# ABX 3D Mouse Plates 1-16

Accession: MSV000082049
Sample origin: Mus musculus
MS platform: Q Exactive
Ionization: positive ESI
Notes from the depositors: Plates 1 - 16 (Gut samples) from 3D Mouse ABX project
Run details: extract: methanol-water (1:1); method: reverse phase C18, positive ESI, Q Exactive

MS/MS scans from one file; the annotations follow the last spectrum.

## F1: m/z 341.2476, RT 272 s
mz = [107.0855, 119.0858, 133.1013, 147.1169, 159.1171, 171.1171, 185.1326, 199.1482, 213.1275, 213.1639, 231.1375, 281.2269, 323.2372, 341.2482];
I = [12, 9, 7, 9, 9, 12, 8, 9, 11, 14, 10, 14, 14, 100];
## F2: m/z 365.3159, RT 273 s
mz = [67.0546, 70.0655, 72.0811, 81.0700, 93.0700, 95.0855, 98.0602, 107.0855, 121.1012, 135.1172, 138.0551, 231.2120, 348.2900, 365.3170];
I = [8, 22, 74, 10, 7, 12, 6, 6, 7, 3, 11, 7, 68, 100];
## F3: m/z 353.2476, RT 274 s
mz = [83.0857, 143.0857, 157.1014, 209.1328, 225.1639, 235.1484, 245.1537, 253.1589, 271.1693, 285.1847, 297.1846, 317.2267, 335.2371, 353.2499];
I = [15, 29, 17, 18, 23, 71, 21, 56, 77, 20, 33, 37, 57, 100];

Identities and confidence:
F1 (341.2476): Ion formula C23H33O2+; adduct and structure open. Class: Steroids and steroid derivatives. (p = 1.00).
Annotated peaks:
  107.0855 C8H11+
  119.0858 C9H11+
  133.1013 C10H13+
  147.1169 C11H15+
  159.1171 C12H15+
  171.1171 C13H15+
  185.1326 C14H17+
  199.1482 C15H19+
  213.1275 C15H17O+
  213.1639 C16H21+
  231.1375 C15H19O2+
  281.2269 C21H29+
  323.2372 C23H31O+
  341.2482 C23H33O2+ precursor
Candidates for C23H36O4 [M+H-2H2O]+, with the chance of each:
  11% CC(CC(=O)O)C1CCC2C3C=CC4CC(O)CCC4(C)C3CC(O)C12C
  7% CC(CC(=O)O)C1C=CC2C3C(O)CC4CC(O)CCC4(C)C3CCC12C (in silico)
  82% none of these
F2 (365.3159): Ion formula C22H41N2O2+; adduct and structure open.
Annotated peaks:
  67.0546 C5H7+
  70.0655 C4H8N+
  72.0811 C4H10N+
  81.0700 C6H9+
  93.0700 C7H9+
  95.0855 C7H11+
  98.0602 C5H8NO+
  107.0855 C8H11+
  121.1012 C9H13+
  138.0551 C7H8NO2+
  231.2120 C17H27+
  348.2900 C22H38NO2+
  365.3170 C22H41N2O2+ precursor
F3 (353.2476): Ion formula C24H33O2+; adduct and structure open. Class: Steroids and steroid derivatives. (p = 0.99).
Annotated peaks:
  83.0857 C6H11+
  143.0857 C11H11+
  157.1014 C12H13+
  209.1328 C16H17+
  225.1639 C17H21+
  235.1484 C18H19+
  245.1537 C16H21O2+
  253.1589 C18H21O+
  271.1693 C18H23O2+
  285.1847 C19H25O2+
  297.1846 C20H25O2+
  317.2267 C24H29+
  335.2371 C24H31O+
  353.2499 C24H33O2+ precursor
